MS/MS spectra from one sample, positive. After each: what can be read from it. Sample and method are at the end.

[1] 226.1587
1. 55.0547 36 "C4H7+"
2. 57.0496 31
3. 69.0702 49 "C5H9+"
4. 83.0858 39 "C6H11+"
5. 91.0542 277 "C7H7+"
6. 92.0568 34
7. 100.1119 40 "C6H14N+"
8. 112.0017 35
9. 120.0812 33 "C8H10N+"
10. 226.1585 1000 "C16H20N+ precursor"
-> The ion is C16H20N+. Likely class: Benzene and substituted derivatives. Confidence 0.98. Eluted at 163 s.

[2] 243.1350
1. 57.0703 54 "C4H9+"
2. 173.0951 36 "C12H13O+"
3. 243.1350 1000 "C14H20NaO2+ precursor"
-> The ion is C14H20NaO2+. Another ion of the same compound would help confirm this. Confidence 0.96. Eluted at 152 s.

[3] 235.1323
1. 57.0703 57 "C4H9+"
2. 70.8875 48
3. 81.0699 62 "C6H9+"
4. 120.9933 53
5. 161.0600 61 "C10H9O2+"
6. 175.1125 64 "C12H15O+"
7. 179.0692 72 "C10H11O3+"
8. 198.8059 56
9. 217.1220 75 "C14H17O2+"
10. 235.1326 1000 "C14H19O3+ precursor"
-> The ion is C14H19O3+. Confidence 0.98. Eluted at 146 s.

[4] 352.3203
1. 55.0547 53 "C4H7+"
2. 57.0703 150 "C4H9+"
3. 67.0544 407 "C5H7+"
4. 69.0700 256 "C5H9+"
5. 71.0857 161 "C5H11+"
6. 79.0543 52 "C6H7+"
7. 81.0697 929 "C6H9+"
8. 83.0857 284 "C6H11+"
9. 95.0853 1000 "C7H11+"
10. 97.1010 230 "C7H13+"
11. 107.0853 71 "C8H11+"
12. 109.1009 640 "C8H13+"
13. 121.1008 154 "C9H13+"
14. 123.1160 320 "C9H15+"
15. 135.1164 154 "C10H15+"
16. 137.1322 158 "C10H17+"
17. 141.1271 84 "C9H17O+"
18. 163.1481 61 "C12H19+"
19. 195.1731 55
20. 317.2818 83
21. 335.2935 933 "C22H39O2+"
22. 352.3192 56 "C22H42NO2+ precursor"
-> Likely formula C22H38O2 ([M+NH4]+, ion C22H42NO2+). Likely class: Fatty Acyls. Confidence 0.91. Eluted at 163 s.

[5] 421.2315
1. 90.9762 16
2. 119.0876 19
3. 134.0994 18
4. 141.0877 27 "C6H14NaO2+"
5. 146.9814 473 "C2H5NaO4P+"
6. 203.0441 38 "C6H13NaO4P+"
7. 221.0543 150 "C6H15NaO5P+"
8. 321.1420 318
9. 345.9128 23
10. 377.0024 21
11. 421.2315 1000 "C18H39NaO7P+ precursor"
-> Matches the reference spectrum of Tri(butoxyethyl)phosphate. Formula C18H39O7P, ion [M+Na]+, structure CCCCOCCOP(=O)(OCCOCCCC)OCCOCCCC. Class: Organic acids and derivatives > Organic phosphoric acids and derivatives. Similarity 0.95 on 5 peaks. Eluted at 155 s.

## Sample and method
Acquired on: Q Exactive
Run type: blank
Method: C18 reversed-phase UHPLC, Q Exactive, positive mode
Study: SEED - Rat Cecum
